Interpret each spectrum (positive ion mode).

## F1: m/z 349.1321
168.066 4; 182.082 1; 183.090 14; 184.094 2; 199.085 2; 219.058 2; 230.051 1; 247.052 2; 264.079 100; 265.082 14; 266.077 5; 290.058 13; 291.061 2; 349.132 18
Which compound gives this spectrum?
[M+H]+, C16H20N4O3S, Cc1cccc(Nc2ccncc2S(=O)(=O)NC(=O)NC(C)C)c1, Torasemide [level 2]. Observed at 286 s.
Annotated peaks: 219.058 = C11H11N2OS+; 247.052 = C12H11N2O2S+ from *S(=O)(=O)c1cnccc1Nc1cccc(C)c1; 264.079 = C12H14N3O2S+ from *NS(=O)(=O)c1cnccc1Nc1cccc(C)c1; 290.058 = C13H12N3O3S+ from *C(=O)NS(=O)(=O)c1cnccc1Nc1cccc(C)c1; 349.132 = precursor

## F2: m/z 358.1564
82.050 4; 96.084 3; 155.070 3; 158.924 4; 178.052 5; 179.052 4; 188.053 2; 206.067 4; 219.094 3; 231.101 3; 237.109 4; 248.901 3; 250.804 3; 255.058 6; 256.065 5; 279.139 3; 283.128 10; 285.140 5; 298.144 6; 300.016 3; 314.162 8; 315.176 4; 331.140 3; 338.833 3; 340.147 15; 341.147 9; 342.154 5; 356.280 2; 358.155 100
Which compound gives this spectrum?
Unassigned. Observed at 223 s.

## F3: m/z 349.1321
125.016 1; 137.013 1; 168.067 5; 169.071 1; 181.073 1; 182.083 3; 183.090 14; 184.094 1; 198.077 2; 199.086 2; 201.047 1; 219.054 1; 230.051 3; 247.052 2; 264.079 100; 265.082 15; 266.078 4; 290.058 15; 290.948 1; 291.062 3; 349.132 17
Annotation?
Level 2: Torasemide | C16H20N4O3S | [M+H]+ | Cc1cccc(Nc2ccncc2S(=O)(=O)NC(=O)NC(C)C)c1. Observed at 291 s.
Annotated peaks: 125.016 = C5H5N2S+; 168.067 = C5H14NO3S+; 182.083 = C6H16NO3S+; 201.047 = C11H9N2S+; 247.052 = C12H11N2O2S+ from *S(=O)(=O)c1cnccc1Nc1cccc(C)c1; 264.079 = C12H14N3O2S+ from *NS(=O)(=O)c1cnccc1Nc1cccc(C)c1; 290.058 = C13H12N3O3S+ from *C(=O)NS(=O)(=O)c1cnccc1Nc1cccc(C)c1; 349.132 = precursor

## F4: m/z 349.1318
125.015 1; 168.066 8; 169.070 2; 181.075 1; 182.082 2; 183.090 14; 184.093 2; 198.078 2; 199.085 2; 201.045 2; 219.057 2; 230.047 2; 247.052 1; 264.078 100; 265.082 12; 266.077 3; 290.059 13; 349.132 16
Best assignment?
Level 2: Torasemide | C16H20N4O3S | [M+H]+ | Cc1cccc(Nc2ccncc2S(=O)(=O)NC(=O)NC(C)C)c1. Observed at 290 s.
Annotated peaks: 125.015 = C5H5N2S+; 219.057 = C11H11N2OS+; 247.052 = C12H11N2O2S+ from *S(=O)(=O)c1cnccc1Nc1cccc(C)c1; 264.078 = C12H14N3O2S+ from *NS(=O)(=O)c1cnccc1Nc1cccc(C)c1; 349.132 = precursor

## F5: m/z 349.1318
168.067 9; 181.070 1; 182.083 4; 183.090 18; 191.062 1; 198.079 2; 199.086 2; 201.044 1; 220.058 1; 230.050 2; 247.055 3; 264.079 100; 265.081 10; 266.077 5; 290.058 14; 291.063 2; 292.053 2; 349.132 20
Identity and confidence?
[M+H]+, C16H20N4O3S, c1c(C)cccc1Nc1ccncc1S(=O)(=O)NC(=O)NC(C)C, Torasemide [level 2]. Observed at 292 s.
Annotated peaks: 182.083 = C6H16NO3S+; 199.086 = C12H11N2O+; 264.079 = C12H14N3O2S+ from *NS(=O)(=O)c1cnccc1Nc1cccc(C)c1; 290.058 = C13H12N3O3S+ from *C(=O)NS(=O)(=O)c1cnccc1Nc1cccc(C)c1; 349.132 = precursor

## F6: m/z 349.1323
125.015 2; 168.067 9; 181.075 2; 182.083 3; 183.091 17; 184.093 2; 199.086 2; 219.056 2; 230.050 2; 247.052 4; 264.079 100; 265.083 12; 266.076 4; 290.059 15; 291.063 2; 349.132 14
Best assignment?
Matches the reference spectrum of Torasemide. Formula C16H20N4O3S, ion [M+H]+, structure Cc1cccc(Nc2ccncc2S(=O)(=O)NC(=O)NC(C)C)c1. Observed at 290 s.
Annotated peaks: 182.083 = C6H16NO3S+; 199.086 = C12H11N2O+; 219.056 = C11H11N2OS+; 247.052 = C12H11N2O2S+ from *S(=O)(=O)c1cnccc1Nc1cccc(C)c1; 349.132 = precursor

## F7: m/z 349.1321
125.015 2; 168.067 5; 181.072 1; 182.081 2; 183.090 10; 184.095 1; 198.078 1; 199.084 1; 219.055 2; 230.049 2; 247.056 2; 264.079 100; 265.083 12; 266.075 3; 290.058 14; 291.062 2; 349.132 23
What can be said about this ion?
C16H20N4O3S, seen as [M+H]+. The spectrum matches Torasemide, Cc1cccc(Nc2ccncc2S(=O)(=O)NC(=O)NC(C)C)c1 (MSI level 2). Observed at 291 s.
Annotated peaks: 125.015 = C5H5N2S+; 182.081 = C9H12NO3+; 199.084 = C4H15N4O3S+; 264.079 = C12H14N3O2S+ from *NS(=O)(=O)c1cnccc1Nc1cccc(C)c1; 290.058 = C13H12N3O3S+ from *C(=O)NS(=O)(=O)c1cnccc1Nc1cccc(C)c1; 349.132 = precursor

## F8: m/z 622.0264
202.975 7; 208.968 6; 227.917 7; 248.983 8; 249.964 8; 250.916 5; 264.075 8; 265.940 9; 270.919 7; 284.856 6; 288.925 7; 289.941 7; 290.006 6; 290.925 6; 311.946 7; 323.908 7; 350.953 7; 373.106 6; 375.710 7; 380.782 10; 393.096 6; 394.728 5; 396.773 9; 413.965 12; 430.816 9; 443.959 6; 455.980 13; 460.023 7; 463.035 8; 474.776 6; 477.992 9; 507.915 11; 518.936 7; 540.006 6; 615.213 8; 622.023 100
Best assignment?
Unassigned. Observed at 286 s.

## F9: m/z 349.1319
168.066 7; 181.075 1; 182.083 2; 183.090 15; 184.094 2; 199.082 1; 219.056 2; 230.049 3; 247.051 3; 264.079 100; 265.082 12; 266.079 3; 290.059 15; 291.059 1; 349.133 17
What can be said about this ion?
Level 2: Torasemide | C16H20N4O3S | [M+H]+ | Cc1cccc(Nc2ccncc2S(=O)(=O)NC(=O)NC(C)C)c1. Observed at 288 s.
Annotated peaks: 182.083 = C6H16NO3S+; 199.082 = C7H11N4O3+; 247.051 = C12H11N2O2S+ from *S(=O)(=O)c1cnccc1Nc1cccc(C)c1; 264.079 = C12H14N3O2S+ from *NS(=O)(=O)c1cnccc1Nc1cccc(C)c1; 290.059 = C13H12N3O3S+ from *C(=O)NS(=O)(=O)c1cnccc1Nc1cccc(C)c1; 349.133 = precursor

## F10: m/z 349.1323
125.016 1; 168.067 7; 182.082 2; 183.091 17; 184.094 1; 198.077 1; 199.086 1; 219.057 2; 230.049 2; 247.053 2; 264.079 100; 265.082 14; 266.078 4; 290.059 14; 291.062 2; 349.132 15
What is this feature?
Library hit: Torasemide; C16H20N4O3S; [M+H]+; Cc1cccc(Nc2ccncc2S(=O)(=O)NC(=O)NC(C)C)c1. Observed at 284 s.
Annotated peaks: 125.016 = C5H5N2S+; 199.086 = C12H11N2O+; 219.057 = C11H11N2OS+; 264.079 = C12H14N3O2S+ from *NS(=O)(=O)c1cnccc1Nc1cccc(C)c1; 290.059 = C13H12N3O3S+ from *C(=O)NS(=O)(=O)c1cnccc1Nc1cccc(C)c1; 349.132 = precursor

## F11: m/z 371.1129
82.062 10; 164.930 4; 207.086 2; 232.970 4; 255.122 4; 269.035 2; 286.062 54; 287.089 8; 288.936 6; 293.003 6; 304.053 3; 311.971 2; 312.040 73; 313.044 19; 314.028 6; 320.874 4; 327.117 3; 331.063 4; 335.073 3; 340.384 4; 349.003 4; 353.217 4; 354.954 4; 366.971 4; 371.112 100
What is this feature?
Torasemide, Cc1cccc(Nc2ccncc2S(=O)(=O)NC(=O)NC(C)C)c1; C16H20N4O3S, [M+Na]+. No standard was run. This ion alone may not settle the call. Estimated probability 0.93. Observed at 281 s.
Annotated peaks: 82.062 = C3H9NNa+; 255.122 = C14H15N4O+; 286.062 = C14H12N3O2S+; 312.040 = C13H11N3NaO3S+; 371.112 = precursor

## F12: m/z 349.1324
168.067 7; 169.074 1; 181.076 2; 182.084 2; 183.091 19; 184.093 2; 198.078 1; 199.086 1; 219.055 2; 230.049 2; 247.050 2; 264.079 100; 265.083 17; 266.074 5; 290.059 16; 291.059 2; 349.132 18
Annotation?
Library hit: Torasemide; C16H20N4O3S; [M+H]+; Cc1cccc(Nc2ccncc2S(=O)(=O)NC(=O)NC(C)C)c1. Observed at 289 s.
Annotated peaks: 182.084 = C6H16NO3S+; 199.086 = C12H11N2O+; 349.132 = precursor

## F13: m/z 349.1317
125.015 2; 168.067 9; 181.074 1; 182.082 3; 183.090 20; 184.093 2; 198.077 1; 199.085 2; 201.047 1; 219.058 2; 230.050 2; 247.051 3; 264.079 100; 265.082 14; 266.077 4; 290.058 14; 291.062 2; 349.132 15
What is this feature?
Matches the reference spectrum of Torasemide. Formula C16H20N4O3S, ion [M+H]+, structure Cc1cccc(Nc2ccncc2S(=O)(=O)NC(=O)NC(C)C)c1. Observed at 282 s.
Annotated peaks: 125.015 = C5H5N2S+; 201.047 = C11H9N2S+; 219.058 = C11H11N2OS+; 247.051 = C12H11N2O2S+ from *S(=O)(=O)c1cnccc1Nc1cccc(C)c1; 264.079 = C12H14N3O2S+ from *NS(=O)(=O)c1cnccc1Nc1cccc(C)c1; 290.058 = C13H12N3O3S+ from *C(=O)NS(=O)(=O)c1cnccc1Nc1cccc(C)c1; 349.132 = precursor

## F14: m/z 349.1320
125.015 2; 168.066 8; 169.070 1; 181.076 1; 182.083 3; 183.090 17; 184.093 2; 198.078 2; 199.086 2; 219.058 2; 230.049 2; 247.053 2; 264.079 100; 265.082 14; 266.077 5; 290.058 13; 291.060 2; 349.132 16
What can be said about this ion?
Neutral formula C16H20N4O3S ([M+H]+); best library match Torasemide, SMILES Cc1cccc(Nc2ccncc2S(=O)(=O)NC(=O)NC(C)C)c1. Observed at 286 s.
Annotated peaks: 182.083 = C6H16NO3S+; 199.086 = C12H11N2O+; 247.053 = C12H11N2O2S+ from *S(=O)(=O)c1cnccc1Nc1cccc(C)c1; 264.079 = C12H14N3O2S+ from *NS(=O)(=O)c1cnccc1Nc1cccc(C)c1; 290.058 = C13H12N3O3S+ from *C(=O)NS(=O)(=O)c1cnccc1Nc1cccc(C)c1; 349.132 = precursor

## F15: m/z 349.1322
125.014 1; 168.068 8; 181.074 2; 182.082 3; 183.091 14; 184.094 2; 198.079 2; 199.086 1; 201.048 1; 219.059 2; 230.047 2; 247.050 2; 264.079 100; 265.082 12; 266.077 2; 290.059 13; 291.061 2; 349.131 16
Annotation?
Neutral formula C16H20N4O3S ([M+H]+); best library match Torasemide, SMILES Cc1cccc(Nc2ccncc2S(=O)(=O)NC(=O)NC(C)C)c1. Observed at 289 s.
Annotated peaks: 168.068 = C5H14NO3S+; 199.086 = C12H11N2O+; 349.131 = precursor

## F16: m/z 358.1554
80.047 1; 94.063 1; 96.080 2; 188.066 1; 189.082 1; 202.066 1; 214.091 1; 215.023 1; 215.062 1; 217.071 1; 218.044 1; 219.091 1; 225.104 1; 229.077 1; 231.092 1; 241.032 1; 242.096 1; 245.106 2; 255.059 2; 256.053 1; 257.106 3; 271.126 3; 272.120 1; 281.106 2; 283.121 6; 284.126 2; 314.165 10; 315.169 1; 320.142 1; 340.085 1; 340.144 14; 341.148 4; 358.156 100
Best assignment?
[M+H]+ of Danofloxacin (C19H20FN3O3); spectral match. CN1CC2CC1CN2c1cc2c(cc1F)c(=O)c(C(=O)O)cn2C1CC1. Observed at 219 s.
Annotated peaks: 96.080 = C6H10N+; 202.066 = C12H9FNO+; 219.091 = C12H12FN2O+; 231.092 = C13H12FN2O+; 283.121 = C17H16FN2O+; 314.165 = C18H21FN3O+; 340.144 = C19H19FN3O2+; 358.156 = precursor

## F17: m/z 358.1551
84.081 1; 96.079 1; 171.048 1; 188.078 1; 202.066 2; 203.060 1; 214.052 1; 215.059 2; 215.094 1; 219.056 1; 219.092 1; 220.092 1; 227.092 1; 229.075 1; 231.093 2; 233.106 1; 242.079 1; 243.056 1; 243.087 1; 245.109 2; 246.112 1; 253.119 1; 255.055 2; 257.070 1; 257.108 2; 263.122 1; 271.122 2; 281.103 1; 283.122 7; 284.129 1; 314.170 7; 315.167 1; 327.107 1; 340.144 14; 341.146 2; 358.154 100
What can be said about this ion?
Danofloxacin, CN1CC2CC1CN2c1cc2c(cc1F)c(=O)c(C(=O)O)cn2C1CC1; C19H20FN3O3, [M+H]+. No standard was run. Likely class: Quinolines and derivatives. Estimated probability 0.96. Observed at 217 s.
Annotated peaks: 84.081 = C5H10N+; 96.079 = C6H10N+; 202.066 = C12H9FNO+; 203.060 = C11H8FN2O+; 219.056 = C11H8FN2O2+; 219.092 = C12H12FN2O+; 242.079 = C14H12NO3+; 255.055 = C14H8FN2O2+; 257.070 = C14H10FN2O2+; 271.122 = C16H16FN2O+; 283.122 = C17H16FN2O+; 340.144 = C19H19FN3O2+; 358.154 = precursor
Candidates for C19H20FN3O3 [M+H]+, with the chance of each: Danofloxacin, CN1CC2CC1CN2c1cc2c(cc1F)c(=O)c(C(=O)O)cn2C1CC1: 0.96; none of these: 0.04

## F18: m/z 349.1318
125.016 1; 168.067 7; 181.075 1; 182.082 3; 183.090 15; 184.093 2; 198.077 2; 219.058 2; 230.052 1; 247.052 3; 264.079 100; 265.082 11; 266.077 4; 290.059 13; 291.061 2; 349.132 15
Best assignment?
Torasemide, C16H20N4O3S, [M+H]+, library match (level 2). SMILES O=C(NC(C)C)NS(=O)(=O)c1cnccc1Nc1cccc(C)c1. Observed at 287 s.
Annotated peaks: 125.016 = C5H5N2S+; 219.058 = C11H11N2OS+; 247.052 = C12H11N2O2S+ from *S(=O)(=O)c1cnccc1Nc1cccc(C)c1; 264.079 = C12H14N3O2S+ from *NS(=O)(=O)c1cnccc1Nc1cccc(C)c1; 290.059 = C13H12N3O3S+ from *C(=O)NS(=O)(=O)c1cnccc1Nc1cccc(C)c1; 349.132 = precursor

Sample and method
Mass spectrometer: maXis
Material: torsemide
Run type: standard
Method: maXis
Title: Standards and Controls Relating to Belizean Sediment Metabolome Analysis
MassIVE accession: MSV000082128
